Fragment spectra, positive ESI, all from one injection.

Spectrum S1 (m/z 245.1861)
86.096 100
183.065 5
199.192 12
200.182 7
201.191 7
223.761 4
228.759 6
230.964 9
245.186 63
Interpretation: Likely formula C12H24N2O3 ([M+H]+, ion C12H25N2O3+). Class: Carboxylic acids and derivatives. Retention time: 1.7 min.
Peaks:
  m/z 86.096 C5H12N+
  m/z 245.186 C12H25N2O3+ precursor
Chance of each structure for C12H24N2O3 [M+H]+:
  Leucylleucine, CC(C)CC(N)C(=O)NC(CC(C)C)C(=O)O (0.30)
  2-(2-aminohexanoylamino)-4-methylpentanoic acid, CCCCC(N)C(=O)NC(CC(C)C)C(=O)O (0.06)
  2-[[(2S,3S)-2-amino-3-methylpentanoyl]amino]hexanoic acid, CCCCC(NC(=O)C(N)C(C)CC)C(=O)O (0.05)
  H-Leu-Ile-OH, CCC(C)C(NC(=O)C(N)CC(C)C)C(=O)O (0.04)
  something else (0.55)

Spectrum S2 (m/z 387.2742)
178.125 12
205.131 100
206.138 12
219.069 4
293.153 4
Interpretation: The ion is C20H36N4NaO2+. Retention time: 2.8 min.
Peaks:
  m/z 205.131 C10H18N2NaO+

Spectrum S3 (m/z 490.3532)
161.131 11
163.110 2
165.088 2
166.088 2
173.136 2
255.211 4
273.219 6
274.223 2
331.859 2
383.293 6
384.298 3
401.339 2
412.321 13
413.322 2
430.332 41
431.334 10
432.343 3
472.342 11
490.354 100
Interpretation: Likely formula C29H47NO5 ([M+H]+, ion C29H48NO5+). Class: Steroids and steroid derivatives. Retention time: 3.4 min.
Peaks:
  m/z 161.131 C12H17+
  m/z 255.211 C19H27+
  m/z 273.219 C19H29O+
  m/z 383.293 C26H39O2+
  m/z 401.339 C27H45O2+
  m/z 412.321 C27H42NO2+
  m/z 430.332 C27H44NO3+
  m/z 472.342 C29H46NO4+
  m/z 490.354 C29H48NO5+ precursor
Chance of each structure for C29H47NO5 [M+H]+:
  CC(=O)OC1CC(CO)CNC12OC1CC3C4CCC5CC(O)CCC5(C)C4CCC3(C)C1C2C (in silico) (0.15)
  CC(=O)OC1CCC2(C)C(CCC3C2CCC2(C)C3CC3OC4(NCC(CO)CC4O)C(C)C32)C1 (in silico) (0.03)
  something else (0.82)

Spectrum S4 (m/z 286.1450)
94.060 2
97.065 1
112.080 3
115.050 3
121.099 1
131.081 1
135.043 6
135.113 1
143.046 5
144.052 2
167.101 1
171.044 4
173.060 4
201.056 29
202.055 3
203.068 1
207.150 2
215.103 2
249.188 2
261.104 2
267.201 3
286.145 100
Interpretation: The ion is C17H20NO3+. Class: Benzodioxoles. Retention time: 3.8 min.
Peaks:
  m/z 97.065 C6H9O+
  m/z 171.044 C11H7O2+
  m/z 173.060 C11H9O2+
  m/z 201.056 C12H9O3+
  m/z 286.145 C17H20NO3+ precursor

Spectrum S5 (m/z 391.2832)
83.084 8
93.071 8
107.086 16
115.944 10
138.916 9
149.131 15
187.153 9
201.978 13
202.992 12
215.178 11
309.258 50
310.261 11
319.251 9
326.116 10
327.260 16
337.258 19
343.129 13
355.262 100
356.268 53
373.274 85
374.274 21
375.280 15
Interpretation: The ion is C24H39O4+. Retention time: 3.9 min.
Peaks:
  m/z 107.086 C8H11+
  m/z 215.178 C16H23+
  m/z 309.258 C23H33+
  m/z 355.262 C24H35O2+
  m/z 373.274 C24H37O3+

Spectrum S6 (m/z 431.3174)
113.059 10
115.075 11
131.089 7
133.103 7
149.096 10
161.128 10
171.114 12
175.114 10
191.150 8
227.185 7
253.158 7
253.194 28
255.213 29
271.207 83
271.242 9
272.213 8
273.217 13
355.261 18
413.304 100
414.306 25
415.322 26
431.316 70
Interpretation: The ion is C27H43O4+. Retention time: 5.0 min.
Peaks:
  m/z 113.059 C6H9O2+
  m/z 115.075 C6H11O2+
  m/z 149.096 C10H13O+
  m/z 253.194 C19H25+
  m/z 271.207 C19H27O+
  m/z 271.242 C20H31+
  m/z 355.261 C24H35O2+
  m/z 413.304 C27H41O3+
  m/z 431.316 C27H43O4+ precursor

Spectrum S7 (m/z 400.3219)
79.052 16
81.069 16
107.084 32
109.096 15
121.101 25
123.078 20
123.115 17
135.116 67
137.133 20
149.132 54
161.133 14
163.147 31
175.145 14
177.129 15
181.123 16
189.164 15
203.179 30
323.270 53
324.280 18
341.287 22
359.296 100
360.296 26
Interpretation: The ion is C26H42NO2+. Class: Steroids and steroid derivatives. Retention time: 5.2 min.
Peaks:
  m/z 121.101 C9H13+
  m/z 135.116 C10H15+
  m/z 137.133 C10H17+
  m/z 149.132 C11H17+
  m/z 161.133 C12H17+
  m/z 163.147 C12H19+
  m/z 181.123 C11H17O2+
  m/z 189.164 C14H21+
  m/z 203.179 C15H23+
  m/z 324.280 C24H36+•
  m/z 359.296 C24H39O2+

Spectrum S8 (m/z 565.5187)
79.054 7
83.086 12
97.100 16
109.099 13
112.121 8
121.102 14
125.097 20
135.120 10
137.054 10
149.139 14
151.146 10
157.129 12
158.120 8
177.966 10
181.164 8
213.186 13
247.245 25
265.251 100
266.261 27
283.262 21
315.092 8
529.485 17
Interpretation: The ion is C36H69O4+. Class: Fatty Acyls. Retention time: 7.0 min.
Peaks:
  m/z 79.054 C6H7+
  m/z 83.086 C6H11+
  m/z 97.100 C7H13+
  m/z 125.097 C8H13O+
  m/z 265.251 C18H33O+
  m/z 283.262 C18H35O2+

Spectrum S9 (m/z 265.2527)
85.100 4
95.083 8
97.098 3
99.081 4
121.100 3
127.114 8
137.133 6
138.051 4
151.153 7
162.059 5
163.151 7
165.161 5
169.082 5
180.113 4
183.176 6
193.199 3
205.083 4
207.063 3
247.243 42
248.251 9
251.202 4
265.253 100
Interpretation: The ion is C18H33O+. Retention time: 7.1 min.
Peaks:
  m/z 99.081 C6H11O+
  m/z 137.133 C10H17+
  m/z 247.243 C18H31+
  m/z 265.253 C18H33O+ precursor

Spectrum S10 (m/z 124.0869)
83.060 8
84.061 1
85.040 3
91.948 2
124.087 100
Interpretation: The ion is C6H10N3+. Retention time: 8.6 min.
Peaks:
  m/z 83.060 C4H7N2+
  m/z 124.087 C6H10N3+ precursor
